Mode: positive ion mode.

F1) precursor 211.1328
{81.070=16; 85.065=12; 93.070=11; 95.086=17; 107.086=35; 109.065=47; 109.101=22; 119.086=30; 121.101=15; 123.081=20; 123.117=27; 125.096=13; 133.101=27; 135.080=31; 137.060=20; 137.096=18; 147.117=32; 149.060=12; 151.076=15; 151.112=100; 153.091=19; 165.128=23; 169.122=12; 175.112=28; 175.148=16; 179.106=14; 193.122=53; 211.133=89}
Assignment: Ion C12H19O3+, likely [M+H]+ of C12H18O3; structure open. Retention 7.1 min.
Peaks:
- m/z 211.133 C12H19O3+ (precursor)
- m/z 193.122 C12H17O2+ loss of H2O
- m/z 179.106 C11H15O2+ loss of CH4O
- m/z 175.112 C12H15O+ loss of 2 H2O
- m/z 169.122 C10H17O2+ loss of C2H2O
- m/z 165.128 C11H17O+ loss of CH2O2
- m/z 153.091 C9H13O2+ loss of C3H6O
- m/z 151.112 C10H15O+ loss of C2H4O2
- m/z 151.076 C9H11O2+ loss of C3H8O
- m/z 149.060 C9H9O2+ loss of C3H10O
- m/z 147.117 C11H15+ loss of CH2O2 + H2O
- m/z 137.096 C9H13O+ loss of C3H6O2
- m/z 137.060 C8H9O2+ loss of C4H10O
- m/z 135.080 C9H11O+ loss of C3H8O2
- m/z 133.101 C10H13+ loss of C2H6O3
- m/z 125.096 C8H13O+ loss of C4H6O2
- m/z 123.117 C9H15+ loss of C3H4O3
- m/z 123.081 C8H11O+ loss of C4H8O2
- m/z 121.101 C9H13+ loss of C3H6O3
- m/z 119.086 C9H11+ loss of C3H8O3
- m/z 109.101 C8H13+ loss of C4H6O3
- m/z 109.065 C7H9O+ loss of C5H10O2
- m/z 107.086 C8H11+ loss of C4H8O3
- m/z 95.086 C7H11+ loss of C5H8O3
- m/z 93.070 C7H9+ loss of C5H10O3
- m/z 85.065 C5H9O+ loss of C7H10O2
- m/z 81.070 C6H9+ loss of C6H10O3

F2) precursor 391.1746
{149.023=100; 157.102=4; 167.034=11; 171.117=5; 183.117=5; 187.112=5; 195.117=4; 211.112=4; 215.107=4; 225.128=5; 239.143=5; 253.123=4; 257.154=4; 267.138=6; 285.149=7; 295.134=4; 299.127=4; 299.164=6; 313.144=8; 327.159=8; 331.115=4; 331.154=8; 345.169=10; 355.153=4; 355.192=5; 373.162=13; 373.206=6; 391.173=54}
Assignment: Ion C21H27O7+, likely [M+H]+ of C21H26O7; structure open. Retention 7.1 min.
Peaks:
- m/z 391.173 C21H27O7+ (precursor)
- m/z 345.169 C20H25O5+ loss of CH2O2
- m/z 331.154 C19H23O5+ loss of C2H4O2
- m/z 327.159 C20H23O4+ loss of CH2O2 + H2O
- m/z 313.144 C19H21O4+ loss of C2H6O3
- m/z 299.164 C19H23O3+ loss of C2H4O4
- m/z 295.134 C19H19O3+ loss of C2H8O4
- m/z 285.149 C18H21O3+ loss of C3H6O4
- m/z 267.138 C18H19O2+ loss of C3H8O5
- m/z 257.154 C17H21O2+ loss of C4H6O5
- m/z 253.123 C17H17O2+ loss of C4H10O5
- m/z 239.143 C17H19O+ loss of C4H8O6
- m/z 215.107 C14H15O2+ loss of C7H12O5
- m/z 211.112 C15H15O+ loss of C6H12O6
- m/z 195.117 C15H15+ loss of C6H12O7
- m/z 187.112 C13H15O+
- m/z 183.117 C14H15+
- m/z 171.117 C13H15+
- m/z 167.034 C8H7O4+
- m/z 157.102 C12H13+
- m/z 149.023 C8H5O3+

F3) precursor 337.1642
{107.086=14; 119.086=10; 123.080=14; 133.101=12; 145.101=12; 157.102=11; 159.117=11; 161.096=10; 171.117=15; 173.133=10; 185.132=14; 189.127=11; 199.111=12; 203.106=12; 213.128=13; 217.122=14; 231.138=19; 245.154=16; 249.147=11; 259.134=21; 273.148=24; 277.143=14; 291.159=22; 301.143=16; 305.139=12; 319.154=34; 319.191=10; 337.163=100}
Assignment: Ion C18H25O6+, likely [M+H]+ of C18H24O6; structure open. Retention 7.2 min.
Peaks:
- m/z 337.163 C18H25O6+ (precursor)
- m/z 319.154 C18H23O5+ loss of H2O
- m/z 305.139 C17H21O5+ loss of CH4O
- m/z 301.143 C18H21O4+ loss of 2 H2O
- m/z 291.159 C17H23O4+ loss of CH2O2
- m/z 277.143 C16H21O4+ loss of C2H4O2
- m/z 273.148 C17H21O3+ loss of CH2O2 + H2O
- m/z 245.154 C16H21O2+ loss of C2H4O4
- m/z 231.138 C15H19O2+ loss of C3H6O4
- m/z 217.122 C14H17O2+ loss of C4H8O4
- m/z 203.106 C13H15O2+ loss of C5H10O4
- m/z 199.111 C14H15O+ loss of C4H10O5
- m/z 189.127 C13H17O+ loss of C5H8O5
- m/z 185.132 C14H17+ loss of C4H8O6
- m/z 173.133 C13H17+ loss of C5H8O6
- m/z 171.117 C13H15+ loss of C5H10O6
- m/z 161.096 C11H13O+ loss of C7H12O5
- m/z 159.117 C12H15+ loss of C6H10O6
- m/z 157.102 C12H13+ loss of C6H12O6
- m/z 145.101 C11H13+ loss of C7H12O6
- m/z 133.101 C10H13+
- m/z 123.080 C8H11O+
- m/z 119.086 C9H11+
- m/z 107.086 C8H11+

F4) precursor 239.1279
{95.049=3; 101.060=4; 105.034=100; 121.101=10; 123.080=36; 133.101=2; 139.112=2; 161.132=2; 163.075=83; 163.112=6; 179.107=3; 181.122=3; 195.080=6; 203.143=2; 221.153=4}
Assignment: Ion C13H19O4+, likely [M+H]+ of C13H18O4; structure open. Likely class: Benzene and substituted derivatives. Retention 7.2 min.
Peaks:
- m/z 163.112 C11H15O+ loss of C2H4O3
- m/z 163.075 C10H11O2+ loss of C3H8O2
- m/z 123.080 C8H11O+ loss of C5H8O3
- m/z 121.101 C9H13+ loss of C4H6O4
- m/z 105.034 C7H5O+ loss of C6H14O3

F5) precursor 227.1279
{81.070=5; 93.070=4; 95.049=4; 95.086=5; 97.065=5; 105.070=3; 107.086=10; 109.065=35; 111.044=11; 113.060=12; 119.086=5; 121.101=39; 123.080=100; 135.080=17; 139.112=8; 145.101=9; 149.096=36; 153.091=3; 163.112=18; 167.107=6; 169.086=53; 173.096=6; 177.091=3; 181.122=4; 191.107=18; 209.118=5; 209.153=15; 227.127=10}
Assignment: Ion C12H19O4+, likely [M+H]+ of C12H18O4; structure open. Retention 7.2 min.
Peaks:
- m/z 227.127 C12H19O4+ (precursor)
- m/z 209.118 C12H17O3+ loss of H2O
- m/z 191.107 C12H15O2+ loss of 2 H2O
- m/z 173.096 C12H13O+ loss of 3 H2O
- m/z 169.086 C9H13O3+ loss of C3H6O
- m/z 167.107 C10H15O2+ loss of C2H4O2
- m/z 163.112 C11H15O+ loss of CH2O2 + H2O
- m/z 149.096 C10H13O+ loss of C2H6O3
- m/z 145.101 C11H13+ loss of CH6O4
- m/z 139.112 C9H15O+ loss of C3H4O3
- m/z 135.080 C9H11O+ loss of C3H8O3
- m/z 123.080 C8H11O+ loss of C4H8O3
- m/z 121.101 C9H13+ loss of C3H6O4
- m/z 119.086 C9H11+ loss of C3H8O4
- m/z 113.060 C6H9O2+ loss of C6H10O2
- m/z 111.044 C6H7O2+ loss of C6H12O2
- m/z 109.065 C7H9O+ loss of C5H10O3
- m/z 107.086 C8H11+ loss of C4H8O4
- m/z 97.065 C6H9O+ loss of C6H10O3
- m/z 95.086 C7H11+ loss of C5H8O4
- m/z 93.070 C7H9+ loss of C5H10O4
- m/z 81.070 C6H9+ loss of C6H10O4

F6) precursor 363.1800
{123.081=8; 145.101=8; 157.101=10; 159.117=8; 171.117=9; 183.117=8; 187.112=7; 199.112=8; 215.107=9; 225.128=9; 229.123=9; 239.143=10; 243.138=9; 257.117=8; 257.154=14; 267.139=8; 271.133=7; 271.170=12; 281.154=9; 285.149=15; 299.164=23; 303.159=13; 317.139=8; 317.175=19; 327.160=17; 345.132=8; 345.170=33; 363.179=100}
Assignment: Ion C20H27O6+, likely [M+H]+ of C20H26O6; structure open. Retention 7.2 min.
Peaks:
- m/z 363.179 C20H27O6+ (precursor)
- m/z 345.170 C20H25O5+ loss of H2O
- m/z 327.160 C20H23O4+ loss of 2 H2O
- m/z 317.175 C19H25O4+ loss of CH2O2
- m/z 317.139 C18H21O5+ loss of C2H6O
- m/z 303.159 C18H23O4+ loss of C2H4O2
- m/z 299.164 C19H23O3+ loss of CH2O2 + H2O
- m/z 285.149 C18H21O3+ loss of C2H6O3
- m/z 281.154 C19H21O2+ loss of CH6O4
- m/z 271.170 C18H23O2+ loss of C2H4O4
- m/z 271.133 C17H19O3+ loss of C3H8O3
- m/z 267.139 C18H19O2+ loss of C2H8O4
- m/z 257.154 C17H21O2+ loss of C3H6O4
- m/z 257.117 C16H17O3+ loss of C4H10O3
- m/z 243.138 C16H19O2+ loss of C4H8O4
- m/z 239.143 C17H19O+ loss of C3H8O5
- m/z 229.123 C15H17O2+ loss of C5H10O4
- m/z 225.128 C16H17O+ loss of C4H10O5
- m/z 215.107 C14H15O2+ loss of C6H12O4
- m/z 199.112 C14H15O+ loss of C6H12O5
- m/z 187.112 C13H15O+ loss of C7H12O5
- m/z 183.117 C14H15+ loss of C6H12O6
- m/z 171.117 C13H15+ loss of C7H12O6
- m/z 159.117 C12H15+
- m/z 157.101 C12H13+
- m/z 145.101 C11H13+
- m/z 123.081 C8H11O+

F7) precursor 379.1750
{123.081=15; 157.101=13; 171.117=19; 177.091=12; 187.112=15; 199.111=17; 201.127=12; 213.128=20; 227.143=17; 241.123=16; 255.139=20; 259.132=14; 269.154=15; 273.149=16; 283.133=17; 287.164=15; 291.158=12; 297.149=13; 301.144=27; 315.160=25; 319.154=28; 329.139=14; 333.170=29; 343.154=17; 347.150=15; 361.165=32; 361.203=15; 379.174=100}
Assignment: Ion C20H27O7+, likely [M+H]+ of C20H26O7; structure open. Retention 7.2 min.
Peaks:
- m/z 379.174 C20H27O7+ (precursor)
- m/z 361.165 C20H25O6+ loss of H2O
- m/z 347.150 C19H23O6+ loss of CH4O
- m/z 343.154 C20H23O5+ loss of 2 H2O
- m/z 333.170 C19H25O5+ loss of CH2O2
- m/z 329.139 C19H21O5+ loss of CH6O2
- m/z 319.154 C18H23O5+ loss of C2H4O2
- m/z 315.160 C19H23O4+ loss of CH2O2 + H2O
- m/z 301.144 C18H21O4+ loss of C2H6O3
- m/z 297.149 C19H21O3+ loss of CH6O4
- m/z 287.164 C18H23O3+ loss of C2H4O4
- m/z 283.133 C18H19O3+ loss of C2H8O4
- m/z 273.149 C17H21O3+ loss of C3H6O4
- m/z 269.154 C18H21O2+ loss of C2H6O5
- m/z 259.132 C16H19O3+ loss of C4H8O4
- m/z 255.139 C17H19O2+ loss of C3H8O5
- m/z 241.123 C16H17O2+ loss of C4H10O5
- m/z 227.143 C16H19O+ loss of C4H8O6
- m/z 213.128 C15H17O+ loss of C5H10O6
- m/z 201.127 C14H17O+ loss of C6H10O6
- m/z 199.111 C14H15O+ loss of C6H12O6
- m/z 187.112 C13H15O+ loss of C7H12O6
- m/z 177.091 C11H13O2+
- m/z 171.117 C13H15+
- m/z 157.101 C12H13+
- m/z 123.081 C8H11O+

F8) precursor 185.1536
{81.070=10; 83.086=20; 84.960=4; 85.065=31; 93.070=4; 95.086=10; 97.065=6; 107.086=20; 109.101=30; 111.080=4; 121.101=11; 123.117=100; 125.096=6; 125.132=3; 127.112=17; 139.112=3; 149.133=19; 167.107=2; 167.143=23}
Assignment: Ion C11H21O2+, likely [M+H]+ of C11H20O2; structure open. Retention 7.2 min.
Peaks:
- m/z 167.143 C11H19O+ loss of H2O
- m/z 149.133 C11H17+ loss of 2 H2O
- m/z 127.112 C8H15O+ loss of C3H6O
- m/z 125.096 C8H13O+ loss of C3H8O
- m/z 123.117 C9H15+ loss of C2H6O2
- m/z 121.101 C9H13+ loss of C2H8O2
- m/z 109.101 C8H13+ loss of C3H8O2
- m/z 107.086 C8H11+ loss of C3H10O2
- m/z 97.065 C6H9O+ loss of C5H12O
- m/z 95.086 C7H11+ loss of C4H10O2
- m/z 93.070 C7H9+ loss of C4H12O2
- m/z 85.065 C5H9O+ loss of C6H12O
- m/z 83.086 C6H11+ loss of C5H10O2
- m/z 81.070 C6H9+ loss of C5H12O2

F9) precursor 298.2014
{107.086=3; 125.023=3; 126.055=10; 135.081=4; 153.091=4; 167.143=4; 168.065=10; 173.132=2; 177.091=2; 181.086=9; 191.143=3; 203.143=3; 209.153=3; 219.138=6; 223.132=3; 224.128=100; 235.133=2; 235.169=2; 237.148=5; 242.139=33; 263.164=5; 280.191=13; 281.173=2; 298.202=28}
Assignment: Ion C16H28NO4+, likely [M+H]+ of C16H27NO4; structure open. Retention 7.3 min.
Peaks:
- m/z 298.202 C16H28NO4+ (precursor)
- m/z 280.191 C16H26NO3+ loss of H2O
- m/z 263.164 C16H23O3+ loss of H2O + NH3
- m/z 242.139 C12H20NO4+ loss of C4H8
- m/z 237.148 C14H21O3+ loss of C2H7NO
- m/z 224.128 C12H18NO3+ loss of C4H10O
- m/z 219.138 C14H19O2+ loss of C2H9NO2
- m/z 181.086 C10H13O3+ loss of C6H15NO
- m/z 168.065 C8H10NO3+ loss of C8H18O
- m/z 153.091 C9H13O2+ loss of C7H15NO2
- m/z 126.055 C6H8NO2+ loss of C10H20O2

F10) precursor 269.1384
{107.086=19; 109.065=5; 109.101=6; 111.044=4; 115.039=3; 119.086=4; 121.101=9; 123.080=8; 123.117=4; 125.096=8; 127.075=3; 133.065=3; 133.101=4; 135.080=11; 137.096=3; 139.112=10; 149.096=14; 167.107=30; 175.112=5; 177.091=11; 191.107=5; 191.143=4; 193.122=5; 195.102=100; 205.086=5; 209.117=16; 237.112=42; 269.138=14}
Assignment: Composition C14H21O5+; not identified further. Retention 7.3 min.
Peaks:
- m/z 269.138 C14H21O5+ (precursor)
- m/z 237.112 C13H17O4+ loss of CH4O
- m/z 209.117 C12H17O3+ loss of C2H4O2
- m/z 205.086 C12H13O3+ loss of C2H8O2
- m/z 195.102 C11H15O3+ loss of C3H6O2
- m/z 193.122 C12H17O2+ loss of C2H4O3
- m/z 191.143 C13H19O+ loss of CH2O4
- m/z 191.107 C12H15O2+ loss of C2H6O3
- m/z 177.091 C11H13O2+ loss of C3H8O3
- m/z 175.112 C12H15O+ loss of C2H6O4
- m/z 167.107 C10H15O2+ loss of C4H6O3
- m/z 149.096 C10H13O+ loss of C4H8O4
- m/z 139.112 C9H15O+ loss of C5H6O4
- m/z 135.080 C9H11O+ loss of C5H10O4
- m/z 125.096 C8H13O+ loss of C6H8O4
- m/z 123.117 C9H15+ loss of C5H6O5
- m/z 123.080 C8H11O+ loss of C6H10O4
- m/z 121.101 C9H13+ loss of C5H8O5
- m/z 109.101 C8H13+ loss of C6H8O5
- m/z 109.065 C7H9O+ loss of C7H12O4
- m/z 107.086 C8H11+ loss of C6H10O5

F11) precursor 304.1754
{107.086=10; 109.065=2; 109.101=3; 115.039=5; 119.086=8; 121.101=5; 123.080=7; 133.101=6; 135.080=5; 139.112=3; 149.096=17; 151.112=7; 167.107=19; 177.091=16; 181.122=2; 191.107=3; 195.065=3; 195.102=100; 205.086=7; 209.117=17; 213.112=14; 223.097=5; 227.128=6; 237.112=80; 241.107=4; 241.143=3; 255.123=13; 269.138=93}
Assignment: Composition C14H26NO6+; not identified further. Retention 7.3 min.
Peaks:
- m/z 269.138 C14H21O5+ loss of H2O + NH3
- m/z 255.123 C13H19O5+ loss of CH7NO
- m/z 241.107 C12H17O5+ loss of C2H9NO
- m/z 237.112 C13H17O4+ loss of CH9NO2
- m/z 227.128 C12H19O4+ loss of C2H7NO2
- m/z 223.097 C12H15O4+ loss of C2H11NO2
- m/z 213.112 C11H17O4+ loss of C3H9NO2
- m/z 209.117 C12H17O3+ loss of C2H9NO3
- m/z 205.086 C12H13O3+ loss of C2H13NO3
- m/z 195.102 C11H15O3+ loss of C3H11NO3
- m/z 177.091 C11H13O2+ loss of C3H13NO4
- m/z 167.107 C10H15O2+ loss of C4H11NO4
- m/z 151.112 C10H15O+ loss of C4H11NO5
- m/z 149.096 C10H13O+ loss of C4H13NO5
- m/z 135.080 C9H11O+ loss of C5H15NO5
- m/z 133.101 C10H13+ loss of C4H13NO6
- m/z 123.080 C8H11O+ loss of C6H15NO5
- m/z 121.101 C9H13+ loss of C5H13NO6
- m/z 119.086 C9H11+ loss of C5H15NO6
- m/z 115.039 C5H7O3+ loss of C9H19NO3
- m/z 107.086 C8H11+ loss of C6H15NO6

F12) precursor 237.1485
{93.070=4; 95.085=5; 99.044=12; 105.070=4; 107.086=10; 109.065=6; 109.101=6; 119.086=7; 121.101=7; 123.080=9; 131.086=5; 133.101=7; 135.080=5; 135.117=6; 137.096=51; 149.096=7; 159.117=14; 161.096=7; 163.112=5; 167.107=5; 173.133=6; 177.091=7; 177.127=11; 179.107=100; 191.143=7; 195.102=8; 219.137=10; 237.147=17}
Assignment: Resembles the [M+H-2H2O]+ spectrum of Dihydroartemisinin (CC1CCC2C(C)C(O)OC3OC4(C)CCC1C32OO4, m/z 249.1485); the precursor differs by -C. That gives C14H21O3+. The scaffold is a hypothesis. Retention 7.3 min.
Peaks:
- m/z 237.147 C14H21O3+ (precursor)
- m/z 219.137 C14H19O2+ loss of H2O
- m/z 191.143 C13H19O+ loss of CH2O2
- m/z 179.107 C11H15O2+ loss of C3H6O
- m/z 177.127 C12H17O+ loss of C2H4O2
- m/z 173.133 C13H17+ loss of CH2O2 + H2O
- m/z 167.107 C10H15O2+ loss of C4H6O
- m/z 163.112 C11H15O+ loss of C3H6O2
- m/z 161.096 C11H13O+ loss of C3H8O2
- m/z 159.117 C12H15+ loss of C2H6O3
- m/z 149.096 C10H13O+ loss of C4H8O2
- m/z 137.096 C9H13O+ loss of C5H8O2
- m/z 135.117 C10H15+ loss of C4H6O3
- m/z 135.080 C9H11O+ loss of C5H10O2
- m/z 133.101 C10H13+ loss of C4H8O3
- m/z 131.086 C10H11+ loss of C4H10O3
- m/z 123.080 C8H11O+ loss of C6H10O2
- m/z 121.101 C9H13+ loss of C5H8O3
- m/z 119.086 C9H11+ loss of C5H10O3
- m/z 109.101 C8H13+ loss of C6H8O3
- m/z 109.065 C7H9O+ loss of C7H12O2
- m/z 107.086 C8H11+ loss of C6H10O3
- m/z 105.070 C8H9+ loss of C6H12O3
- m/z 95.085 C7H11+ loss of C7H10O3
- m/z 93.070 C7H9+ loss of C7H12O3

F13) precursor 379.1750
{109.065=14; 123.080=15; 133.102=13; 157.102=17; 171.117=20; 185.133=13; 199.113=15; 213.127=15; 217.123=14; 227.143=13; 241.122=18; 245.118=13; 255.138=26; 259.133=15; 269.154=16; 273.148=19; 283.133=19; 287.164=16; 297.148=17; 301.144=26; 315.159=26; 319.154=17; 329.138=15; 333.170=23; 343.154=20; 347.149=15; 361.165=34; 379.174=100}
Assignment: Ion C20H27O7+, likely [M+H]+ of C20H26O7; structure open. Retention 7.3 min.
Peaks:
- m/z 379.174 C20H27O7+ (precursor)
- m/z 361.165 C20H25O6+ loss of H2O
- m/z 347.149 C19H23O6+ loss of CH4O
- m/z 343.154 C20H23O5+ loss of 2 H2O
- m/z 333.170 C19H25O5+ loss of CH2O2
- m/z 329.138 C19H21O5+ loss of CH6O2
- m/z 319.154 C18H23O5+ loss of C2H4O2
- m/z 315.159 C19H23O4+ loss of CH2O2 + H2O
- m/z 301.144 C18H21O4+ loss of C2H6O3
- m/z 297.148 C19H21O3+ loss of CH6O4
- m/z 287.164 C18H23O3+ loss of C2H4O4
- m/z 283.133 C18H19O3+ loss of C2H8O4
- m/z 273.148 C17H21O3+ loss of C3H6O4
- m/z 269.154 C18H21O2+ loss of C2H6O5
- m/z 259.133 C16H19O3+ loss of C4H8O4
- m/z 255.138 C17H19O2+ loss of C3H8O5
- m/z 245.118 C15H17O3+ loss of C5H10O4
- m/z 241.122 C16H17O2+ loss of C4H10O5
- m/z 227.143 C16H19O+ loss of C4H8O6
- m/z 217.123 C14H17O2+ loss of C6H10O5
- m/z 213.127 C15H17O+ loss of C5H10O6
- m/z 185.133 C14H17+ loss of C6H10O7
- m/z 171.117 C13H15+
- m/z 157.102 C12H13+
- m/z 133.102 C10H13+
- m/z 123.080 C8H11O+
- m/z 109.065 C7H9O+

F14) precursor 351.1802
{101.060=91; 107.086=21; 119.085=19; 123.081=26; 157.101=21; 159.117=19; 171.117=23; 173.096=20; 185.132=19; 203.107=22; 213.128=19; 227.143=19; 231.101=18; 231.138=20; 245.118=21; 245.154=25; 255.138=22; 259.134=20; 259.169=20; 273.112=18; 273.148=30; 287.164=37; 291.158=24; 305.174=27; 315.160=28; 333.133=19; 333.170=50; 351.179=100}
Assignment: Ion C19H27O6+, likely [M+H]+ of C19H26O6; structure open. Retention 7.3 min.
Peaks:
- m/z 351.179 C19H27O6+ (precursor)
- m/z 333.170 C19H25O5+ loss of H2O
- m/z 315.160 C19H23O4+ loss of 2 H2O
- m/z 305.174 C18H25O4+ loss of CH2O2
- m/z 291.158 C17H23O4+ loss of C2H4O2
- m/z 287.164 C18H23O3+ loss of CH2O2 + H2O
- m/z 273.148 C17H21O3+ loss of C2H6O3
- m/z 273.112 C16H17O4+ loss of C3H10O2
- m/z 259.169 C17H23O2+ loss of C2H4O4
- m/z 259.134 C16H19O3+ loss of C3H8O3
- m/z 255.138 C17H19O2+ loss of C2H8O4
- m/z 245.154 C16H21O2+ loss of C3H6O4
- m/z 231.138 C15H19O2+ loss of C4H8O4
- m/z 231.101 C14H15O3+ loss of C5H12O3
- m/z 227.143 C16H19O+ loss of C3H8O5
- m/z 213.128 C15H17O+ loss of C4H10O5
- m/z 203.107 C13H15O2+ loss of C6H12O4
- m/z 185.132 C14H17+ loss of C5H10O6
- m/z 173.096 C12H13O+ loss of C7H14O5
- m/z 171.117 C13H15+ loss of C6H12O6
- m/z 159.117 C12H15+ loss of C7H12O6
- m/z 157.101 C12H13+ loss of C7H14O6
- m/z 123.081 C8H11O+
- m/z 119.085 C9H11+
- m/z 107.086 C8H11+
- m/z 101.060 C5H9O2+

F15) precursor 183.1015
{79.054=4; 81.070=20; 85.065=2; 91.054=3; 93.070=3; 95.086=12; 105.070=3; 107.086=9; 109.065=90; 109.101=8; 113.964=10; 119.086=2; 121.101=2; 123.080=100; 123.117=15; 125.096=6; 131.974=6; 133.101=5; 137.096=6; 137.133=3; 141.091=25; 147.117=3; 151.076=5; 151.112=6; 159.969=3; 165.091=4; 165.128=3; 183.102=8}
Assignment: Composition C10H15O3+; not identified further. Retention 7.3 min.
Peaks:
- m/z 183.102 C10H15O3+ (precursor)
- m/z 151.076 C9H11O2+ loss of CH4O
- m/z 141.091 C8H13O2+ loss of C2H2O
- m/z 137.096 C9H13O+ loss of CH2O2
- m/z 125.096 C8H13O+ loss of C2H2O2
- m/z 123.080 C8H11O+ loss of C2H4O2
- m/z 109.101 C8H13+ loss of C2H2O3
- m/z 109.065 C7H9O+ loss of C3H6O2
- m/z 107.086 C8H11+ loss of C2H4O3
- m/z 95.086 C7H11+ loss of C3H4O3
- m/z 81.070 C6H9+ loss of C4H6O3
- m/z 79.054 C6H7+ loss of C4H8O3

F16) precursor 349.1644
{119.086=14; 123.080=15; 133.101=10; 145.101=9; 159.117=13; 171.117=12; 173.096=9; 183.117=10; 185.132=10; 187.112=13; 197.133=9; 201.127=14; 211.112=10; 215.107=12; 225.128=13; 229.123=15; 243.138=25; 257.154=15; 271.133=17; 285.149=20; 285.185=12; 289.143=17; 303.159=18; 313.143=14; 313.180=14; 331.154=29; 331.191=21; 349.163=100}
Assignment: Composition C19H25O6+; not identified further. Retention 7.3 min.
Peaks:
- m/z 349.163 C19H25O6+ (precursor)
- m/z 331.154 C19H23O5+ loss of H2O
- m/z 313.143 C19H21O4+ loss of 2 H2O
- m/z 303.159 C18H23O4+ loss of CH2O2
- m/z 289.143 C17H21O4+ loss of C2H4O2
- m/z 285.149 C18H21O3+ loss of CH2O2 + H2O
- m/z 271.133 C17H19O3+ loss of C2H6O3
- m/z 257.154 C17H21O2+ loss of C2H4O4
- m/z 243.138 C16H19O2+ loss of C3H6O4
- m/z 229.123 C15H17O2+ loss of C4H8O4
- m/z 225.128 C16H17O+ loss of C3H8O5
- m/z 215.107 C14H15O2+ loss of C5H10O4
- m/z 211.112 C15H15O+ loss of C4H10O5
- m/z 201.127 C14H17O+ loss of C5H8O5
- m/z 197.133 C15H17+ loss of C4H8O6
- m/z 187.112 C13H15O+ loss of C6H10O5
- m/z 185.132 C14H17+ loss of C5H8O6
- m/z 183.117 C14H15+ loss of C5H10O6
- m/z 173.096 C12H13O+ loss of C7H12O5
- m/z 171.117 C13H15+ loss of C6H10O6
- m/z 159.117 C12H15+ loss of C7H10O6
- m/z 145.101 C11H13+
- m/z 133.101 C10H13+
- m/z 123.080 C8H11O+
- m/z 119.086 C9H11+

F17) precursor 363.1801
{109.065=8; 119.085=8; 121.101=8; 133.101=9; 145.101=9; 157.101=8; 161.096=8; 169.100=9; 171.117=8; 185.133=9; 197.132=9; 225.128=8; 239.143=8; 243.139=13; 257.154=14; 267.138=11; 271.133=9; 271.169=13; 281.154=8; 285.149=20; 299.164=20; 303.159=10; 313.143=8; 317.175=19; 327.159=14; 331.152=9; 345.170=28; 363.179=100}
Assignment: Ion C20H27O6+, likely [M+H]+ of C20H26O6; structure open. Retention 7.3 min.
Peaks:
- m/z 363.179 C20H27O6+ (precursor)
- m/z 345.170 C20H25O5+ loss of H2O
- m/z 327.159 C20H23O4+ loss of 2 H2O
- m/z 317.175 C19H25O4+ loss of CH2O2
- m/z 313.143 C19H21O4+ loss of CH6O2
- m/z 303.159 C18H23O4+ loss of C2H4O2
- m/z 299.164 C19H23O3+ loss of CH2O2 + H2O
- m/z 285.149 C18H21O3+ loss of C2H6O3
- m/z 281.154 C19H21O2+ loss of CH6O4
- m/z 271.169 C18H23O2+ loss of C2H4O4
- m/z 271.133 C17H19O3+ loss of C3H8O3
- m/z 267.138 C18H19O2+ loss of C2H8O4
- m/z 257.154 C17H21O2+ loss of C3H6O4
- m/z 243.139 C16H19O2+ loss of C4H8O4
- m/z 239.143 C17H19O+ loss of C3H8O5
- m/z 225.128 C16H17O+ loss of C4H10O5
- m/z 197.132 C15H17+ loss of C5H10O6
- m/z 185.133 C14H17+ loss of C6H10O6
- m/z 171.117 C13H15+ loss of C7H12O6
- m/z 169.100 C13H13+ loss of C7H14O6
- m/z 161.096 C11H13O+
- m/z 157.101 C12H13+
- m/z 145.101 C11H13+
- m/z 133.101 C10H13+
- m/z 121.101 C9H13+
- m/z 119.085 C9H11+
- m/z 109.065 C7H9O+

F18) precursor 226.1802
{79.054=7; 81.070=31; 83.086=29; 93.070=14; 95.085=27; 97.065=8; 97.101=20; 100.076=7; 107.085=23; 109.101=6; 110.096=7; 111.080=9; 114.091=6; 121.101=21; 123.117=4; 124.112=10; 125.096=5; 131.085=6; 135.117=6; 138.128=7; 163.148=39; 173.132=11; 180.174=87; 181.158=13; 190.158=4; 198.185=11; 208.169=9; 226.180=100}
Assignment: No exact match. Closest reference: Brassylic acid, O=C(O)CCCCCCCCCCCC(=O)O ([M+H-H2O]+ 227.1642), shifted by -0.9840 (+HN -O). That gives C13H24NO2+. Reads as O replaced by NH (such as acid to amide). Treat the relationship as a lead only. Retention 7.4 min.
Peaks:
- m/z 226.180 C13H24NO2+ (precursor)
- m/z 208.169 C13H22NO+ loss of H2O
- m/z 190.158 C13H20N+ loss of 2 H2O
- m/z 181.158 C12H21O+ loss of CH3NO
- m/z 180.174 C12H22N+ loss of CH2O2
- m/z 173.132 C13H17+ loss of 2 H2O + NH3
- m/z 163.148 C12H19+ loss of CH5NO2
- m/z 138.128 C9H16N+ loss of C4H8O2
- m/z 135.117 C10H15+ loss of C3H9NO2
- m/z 131.085 C10H11+ loss of C3H13NO2
- m/z 125.096 C8H13O+ loss of C5H11NO
- m/z 124.112 C8H14N+ loss of C5H10O2
- m/z 123.117 C9H15+ loss of C4H9NO2
- m/z 121.101 C9H13+ loss of C4H11NO2
- m/z 114.091 C6H12NO+ loss of C7H12O
- m/z 111.080 C7H11O+ loss of C6H13NO
- m/z 110.096 C7H12N+ loss of C6H12O2
- m/z 109.101 C8H13+ loss of C5H11NO2
- m/z 107.085 C8H11+ loss of C5H13NO2
- m/z 100.076 C5H10NO+ loss of C8H14O
- m/z 97.101 C7H13+ loss of C6H11NO2
- m/z 97.065 C6H9O+ loss of C7H15NO
- m/z 95.085 C7H11+ loss of C6H13NO2
- m/z 93.070 C7H9+ loss of C6H15NO2
- m/z 83.086 C6H11+ loss of C7H13NO2
- m/z 81.070 C6H9+ loss of C7H15NO2
- m/z 79.054 C6H7+ loss of C7H17NO2

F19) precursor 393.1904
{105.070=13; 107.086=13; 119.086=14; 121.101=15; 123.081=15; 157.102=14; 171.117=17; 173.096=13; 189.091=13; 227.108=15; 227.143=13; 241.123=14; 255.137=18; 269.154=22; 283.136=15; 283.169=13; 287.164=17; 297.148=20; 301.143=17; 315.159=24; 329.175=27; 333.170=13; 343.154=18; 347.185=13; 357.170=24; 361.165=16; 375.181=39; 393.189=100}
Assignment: Ion C21H29O7+, likely [M+H]+ of C21H28O7; structure open. Likely class: Prenol lipids. Retention 7.4 min.
Peaks:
- m/z 393.189 C21H29O7+ (precursor)
- m/z 375.181 C21H27O6+ loss of H2O
- m/z 361.165 C20H25O6+ loss of CH4O
- m/z 357.170 C21H25O5+ loss of 2 H2O
- m/z 347.185 C20H27O5+ loss of CH2O2
- m/z 343.154 C20H23O5+ loss of CH6O2
- m/z 333.170 C19H25O5+ loss of C2H4O2
- m/z 329.175 C20H25O4+ loss of CH2O2 + H2O
- m/z 315.159 C19H23O4+ loss of C2H6O3
- m/z 301.143 C18H21O4+ loss of C3H8O3
- m/z 297.148 C19H21O3+ loss of C2H8O4
- m/z 287.164 C18H23O3+ loss of C3H6O4
- m/z 283.169 C19H23O2+ loss of C2H6O5
- m/z 269.154 C18H21O2+ loss of C3H8O5
- m/z 255.137 C17H19O2+ loss of C4H10O5
- m/z 227.143 C16H19O+ loss of C5H10O6
- m/z 189.091 C12H13O2+
- m/z 173.096 C12H13O+
- m/z 171.117 C13H15+
- m/z 157.102 C12H13+
- m/z 123.081 C8H11O+
- m/z 121.101 C9H13+
- m/z 119.086 C9H11+
- m/z 107.086 C8H11+
- m/z 105.070 C8H9+

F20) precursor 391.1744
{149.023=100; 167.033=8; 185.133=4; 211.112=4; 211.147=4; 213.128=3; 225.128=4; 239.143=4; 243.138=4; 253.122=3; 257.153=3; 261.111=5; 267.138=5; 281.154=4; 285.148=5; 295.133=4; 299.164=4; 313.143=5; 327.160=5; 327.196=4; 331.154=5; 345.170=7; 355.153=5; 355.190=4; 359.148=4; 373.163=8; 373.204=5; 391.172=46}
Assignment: Ion C21H27O7+, likely [M+H]+ of C21H26O7; structure open. Retention 7.4 min.
Peaks:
- m/z 391.172 C21H27O7+ (precursor)
- m/z 359.148 C20H23O6+ loss of CH4O
- m/z 355.153 C21H23O5+ loss of 2 H2O
- m/z 345.170 C20H25O5+ loss of CH2O2
- m/z 331.154 C19H23O5+ loss of C2H4O2
- m/z 327.160 C20H23O4+ loss of CH2O2 + H2O
- m/z 313.143 C19H21O4+ loss of C2H6O3
- m/z 295.133 C19H19O3+ loss of C2H8O4
- m/z 285.148 C18H21O3+ loss of C3H6O4
- m/z 267.138 C18H19O2+ loss of C3H8O5
- m/z 239.143 C17H19O+ loss of C4H8O6
- m/z 225.128 C16H17O+ loss of C5H10O6
- m/z 167.033 C8H7O4+
- m/z 149.023 C8H5O3+

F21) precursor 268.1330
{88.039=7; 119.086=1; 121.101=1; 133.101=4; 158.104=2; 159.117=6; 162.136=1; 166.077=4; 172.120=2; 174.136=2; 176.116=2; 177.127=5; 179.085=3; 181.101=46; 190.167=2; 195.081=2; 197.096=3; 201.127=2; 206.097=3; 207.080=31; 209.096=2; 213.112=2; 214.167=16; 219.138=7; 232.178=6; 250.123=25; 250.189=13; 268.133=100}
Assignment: Ion C17H18NO2+, likely [M+H]+ of C17H17NO2; structure open. Retention 7.4 min.
Peaks:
- m/z 268.133 C17H18NO2+ (precursor)
- m/z 250.123 C17H16NO+ loss of H2O
- m/z 209.096 C15H13O+ loss of C2H5NO
- m/z 207.080 C15H11O+ loss of C2H7NO
- m/z 206.097 C15H12N+ loss of C2H6O2
- m/z 201.127 C14H17O+ loss of C3HNO
- m/z 197.096 C14H13O+ loss of C3H5NO
- m/z 195.081 C14H11O+ loss of C3H7NO
- m/z 181.101 C14H13+ loss of C3H5NO2
- m/z 179.085 C14H11+ loss of C3H7NO2
- m/z 159.117 C12H15+ loss of C5H3NO2
- m/z 133.101 C10H13+ loss of C7H5NO2
- m/z 88.039 C3H6NO2+ loss of C14H12

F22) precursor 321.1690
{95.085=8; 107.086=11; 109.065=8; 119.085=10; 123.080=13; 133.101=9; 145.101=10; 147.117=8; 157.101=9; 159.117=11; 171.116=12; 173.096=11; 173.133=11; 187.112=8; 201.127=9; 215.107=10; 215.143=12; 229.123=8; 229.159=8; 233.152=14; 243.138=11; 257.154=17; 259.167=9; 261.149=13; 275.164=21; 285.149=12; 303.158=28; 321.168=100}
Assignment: Ion C18H25O5+, likely [M+H]+ of C18H24O5; structure open. Retention 7.4 min.
Peaks:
- m/z 321.168 C18H25O5+ (precursor)
- m/z 303.158 C18H23O4+ loss of H2O
- m/z 285.149 C18H21O3+ loss of 2 H2O
- m/z 275.164 C17H23O3+ loss of CH2O2
- m/z 261.149 C16H21O3+ loss of C2H4O2
- m/z 257.154 C17H21O2+ loss of CH2O2 + H2O
- m/z 243.138 C16H19O2+ loss of C2H6O3
- m/z 229.159 C16H21O+ loss of C2H4O4
- m/z 229.123 C15H17O2+ loss of C3H8O3
- m/z 215.143 C15H19O+ loss of C3H6O4
- m/z 215.107 C14H15O2+ loss of C4H10O3
- m/z 201.127 C14H17O+ loss of C4H8O4
- m/z 187.112 C13H15O+ loss of C5H10O4
- m/z 173.133 C13H17+ loss of C5H8O5
- m/z 173.096 C12H13O+ loss of C6H12O4
- m/z 171.116 C13H15+ loss of C5H10O5
- m/z 159.117 C12H15+ loss of C6H10O5
- m/z 157.101 C12H13+ loss of C6H12O5
- m/z 147.117 C11H15+ loss of C7H10O5
- m/z 145.101 C11H13+ loss of C7H12O5
- m/z 133.101 C10H13+ loss of C8H12O5
- m/z 123.080 C8H11O+ loss of C10H14O4
- m/z 119.085 C9H11+
- m/z 109.065 C7H9O+
- m/z 107.086 C8H11+
- m/z 95.085 C7H11+

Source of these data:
Source given for the study: environmental samples
Instrument: Q Exactive
Sample: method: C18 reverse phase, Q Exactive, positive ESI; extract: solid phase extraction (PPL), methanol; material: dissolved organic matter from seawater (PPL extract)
Project: Lab ETNP 2017 and 2018
Keywords: DOM, marine metabolomes
